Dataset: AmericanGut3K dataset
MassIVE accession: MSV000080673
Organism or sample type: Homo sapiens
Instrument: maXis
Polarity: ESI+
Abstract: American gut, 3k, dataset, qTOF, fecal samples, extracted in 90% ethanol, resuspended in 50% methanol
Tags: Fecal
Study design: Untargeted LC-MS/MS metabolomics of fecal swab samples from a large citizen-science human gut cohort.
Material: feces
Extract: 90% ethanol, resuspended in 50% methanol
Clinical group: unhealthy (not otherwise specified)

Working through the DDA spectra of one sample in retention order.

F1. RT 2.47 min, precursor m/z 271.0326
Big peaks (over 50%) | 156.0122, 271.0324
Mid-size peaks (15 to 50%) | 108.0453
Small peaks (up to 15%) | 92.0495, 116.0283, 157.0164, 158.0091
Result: Neutral formula C9H10N4O2S2 ([M+H]+); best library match sulfamethizole, SMILES Cc1nnc(NS(=O)(=O)c2ccc(N)cc2)s1.
Peak formulas, by exact mass: m/z 271.0324 C9H11N4O2S2+ (precursor); m/z 158.0091 C6H8NS2+ loss of C3H3N3O2; m/z 116.0283 C3H6N3S+ loss of C6H5NO2S; m/z 92.0495 C6H6N+ loss of C3H5N3O2S2

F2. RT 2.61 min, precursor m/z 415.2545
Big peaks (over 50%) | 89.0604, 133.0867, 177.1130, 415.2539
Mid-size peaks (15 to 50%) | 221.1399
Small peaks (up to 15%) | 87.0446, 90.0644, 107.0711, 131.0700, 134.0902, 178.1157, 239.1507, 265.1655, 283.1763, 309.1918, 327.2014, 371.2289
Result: Neutral formula C18H38O10 ([M+H]+); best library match Nonaethylene glycol, SMILES C(COCCOCCOCCOCCOCCOCCO)OCCOCCO.
Peak formulas, by exact mass: m/z 415.2539 C18H39O10+ (precursor); m/z 371.2289 C16H35O9+ loss of C2H4O; m/z 327.2014 C14H31O8+ loss of C4H8O2; m/z 309.1918 C14H29O7+ loss of C4H10O3; m/z 283.1763 C12H27O7+ loss of C6H12O3; m/z 265.1655 C12H25O6+ loss of C6H14O4; m/z 131.0700 C6H11O3+; m/z 107.0711 C4H11O3+; m/z 89.0604 C4H9O2+; m/z 87.0446 C4H7O2+

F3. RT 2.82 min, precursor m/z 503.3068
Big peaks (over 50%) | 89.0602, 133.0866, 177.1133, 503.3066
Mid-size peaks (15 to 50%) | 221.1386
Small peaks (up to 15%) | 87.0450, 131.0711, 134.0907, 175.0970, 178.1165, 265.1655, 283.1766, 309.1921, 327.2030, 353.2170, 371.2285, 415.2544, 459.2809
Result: [M+H]+, C22H46O12, OCCOCCOCCOCCOCCOCCOCCOCCOCCOCCOCCO, undecaethylene glycol [level 2].
Peak formulas, by exact mass: m/z 503.3066 C22H47O12+ (precursor); m/z 459.2809 C20H43O11+ loss of C2H4O; m/z 265.1655 C12H25O6+; m/z 221.1386 C10H21O5+; m/z 175.0970 C8H15O4+; m/z 89.0602 C4H9O2+

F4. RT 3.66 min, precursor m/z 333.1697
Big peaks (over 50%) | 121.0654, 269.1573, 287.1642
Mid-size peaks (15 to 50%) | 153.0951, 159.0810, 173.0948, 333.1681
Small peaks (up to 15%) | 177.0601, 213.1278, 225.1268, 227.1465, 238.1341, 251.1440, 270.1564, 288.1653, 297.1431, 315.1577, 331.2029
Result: Ion C19H25O5+, likely [M+H]+ of C19H24O5; structure open. (p = 0.95).
Peak formulas, by exact mass: m/z 333.1681 C19H25O5+ (precursor); m/z 315.1577 C19H23O4+ loss of H2O; m/z 287.1642 C18H23O3+ loss of CH2O2; m/z 251.1440 C18H19O+ loss of CH6O4; m/z 238.1341 C17H18O+•; m/z 225.1268 C16H17O+ loss of C3H8O4; m/z 213.1278 C15H17O+ loss of C4H8O4; m/z 173.0948 C12H13O+ loss of C7H12O4; m/z 159.0810 C11H11O+ loss of C8H14O4; m/z 121.0654 C8H9O+

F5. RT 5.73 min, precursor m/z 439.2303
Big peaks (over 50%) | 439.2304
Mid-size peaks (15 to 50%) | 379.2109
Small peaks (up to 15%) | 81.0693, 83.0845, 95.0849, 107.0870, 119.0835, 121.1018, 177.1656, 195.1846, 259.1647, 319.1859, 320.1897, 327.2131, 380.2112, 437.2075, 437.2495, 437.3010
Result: Ion C21H36NaO8+, likely [M+Na]+ of C21H36O8; structure open. Class: Carboxylic acids and derivatives. (p = 0.94).
Peak formulas, by exact mass: m/z 439.2304 C21H36NaO8+ (precursor); m/z 379.2109 C21H31O6+ loss of H5NaO2; m/z 327.2131 C16H32NaO5+ loss of C5H4O3; m/z 319.1859 C17H28NaO4+ loss of C4H8O4; m/z 259.1647 C15H24NaO2+ loss of C6H12O6; m/z 121.1018 C9H13+; m/z 95.0849 C7H11+; m/z 83.0845 C6H11+; m/z 81.0693 C6H9+

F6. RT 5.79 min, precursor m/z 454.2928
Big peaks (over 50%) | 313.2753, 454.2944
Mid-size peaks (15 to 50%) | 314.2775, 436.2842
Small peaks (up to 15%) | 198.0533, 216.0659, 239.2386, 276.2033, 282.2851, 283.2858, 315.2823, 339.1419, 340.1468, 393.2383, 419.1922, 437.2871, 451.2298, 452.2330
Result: LPE 16:0, C21H44NO7P, [M+H]+; lysophosphatidylethanolamine by its class-specific fragments.
Peak formulas, by exact mass: m/z 454.2944 C21H45NO7P+ (precursor); m/z 436.2842 C21H43NO6P+ loss of H2O

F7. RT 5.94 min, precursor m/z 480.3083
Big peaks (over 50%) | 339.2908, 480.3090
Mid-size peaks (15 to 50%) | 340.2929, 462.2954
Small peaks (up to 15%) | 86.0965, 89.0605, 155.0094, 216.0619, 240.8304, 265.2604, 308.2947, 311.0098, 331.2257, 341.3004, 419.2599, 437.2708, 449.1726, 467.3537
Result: Lipid: LPE 18:1 (C23H46NO7P, [M+H]+).
Peak formulas, by exact mass: m/z 480.3090 C23H47NO7P+ (precursor); m/z 462.2954 C23H45NO6P+ loss of H2O; m/z 339.2908 C21H39O3+ loss of C2H8NO4P; m/z 331.2257 C21H31O3+ loss of C2H16NO4P; m/z 308.2947 C20H38NO+ loss of C3H9O6P; m/z 216.0619 C5H15NO6P+

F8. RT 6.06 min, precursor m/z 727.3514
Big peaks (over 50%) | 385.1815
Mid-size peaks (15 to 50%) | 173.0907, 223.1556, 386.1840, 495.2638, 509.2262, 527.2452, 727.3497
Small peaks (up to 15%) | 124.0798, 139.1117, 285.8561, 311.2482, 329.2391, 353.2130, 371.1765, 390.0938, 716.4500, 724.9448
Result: C39H45F2N8O4+ fits the precursor and fragments; [M+H]+ of C39H44F2N8O4. Structure not assigned.
Peak formulas, by exact mass: m/z 727.3497 C39H45F2N8O4+ (precursor); m/z 139.1117 C9H15O+

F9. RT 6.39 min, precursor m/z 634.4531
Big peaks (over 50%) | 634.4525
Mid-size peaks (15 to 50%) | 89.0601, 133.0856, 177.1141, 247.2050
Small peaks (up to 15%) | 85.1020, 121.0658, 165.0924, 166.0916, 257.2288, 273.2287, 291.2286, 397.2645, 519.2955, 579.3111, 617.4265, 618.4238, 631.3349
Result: Ion formula C33H64NO10+; adduct and structure open. (p = 1.00).
Peak formulas, by exact mass: m/z 634.4525 C33H64NO10+ (precursor); m/z 618.4238 C32H60NO10+ loss of CH4; m/z 617.4265 C33H61O10+ loss of NH3; m/z 247.2050 C17H27O+; m/z 177.1141 C11H15NO+•; m/z 89.0601 C4H9O2+; m/z 85.1020 C6H13+

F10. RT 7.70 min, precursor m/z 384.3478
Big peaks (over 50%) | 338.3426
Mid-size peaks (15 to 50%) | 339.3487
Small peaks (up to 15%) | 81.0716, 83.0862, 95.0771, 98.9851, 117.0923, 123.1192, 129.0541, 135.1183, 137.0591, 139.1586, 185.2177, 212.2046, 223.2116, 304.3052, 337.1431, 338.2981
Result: Ion formula C23H46NO3+; adduct and structure open. (p = 0.98).
Peak formulas, by exact mass: m/z 338.3426 C22H44NO+ loss of CH2O2; m/z 137.0591 C8H9O2+; m/z 129.0541 C6H9O3+; m/z 83.0862 C6H11+

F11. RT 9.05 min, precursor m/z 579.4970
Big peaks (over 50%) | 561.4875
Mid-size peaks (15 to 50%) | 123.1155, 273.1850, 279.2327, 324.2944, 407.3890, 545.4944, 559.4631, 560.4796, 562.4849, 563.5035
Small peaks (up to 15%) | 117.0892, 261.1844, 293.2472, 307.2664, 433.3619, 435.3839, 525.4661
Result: Best ion formula, uncertain: C36H67O5+. (p = 0.85).
Peak formulas, by exact mass: m/z 561.4875 C36H65O4+ loss of H2O; m/z 560.4796 C36H64O4+•; m/z 525.4661 C36H61O2+ loss of 3 H2O; m/z 435.3839 C28H51O3+ loss of C8H16O2; m/z 407.3890 C27H51O2+ loss of C9H16O3; m/z 293.2472 C19H33O2+; m/z 279.2327 C18H31O2+; m/z 273.1850 C18H25O2+; m/z 261.1844 C17H25O2+
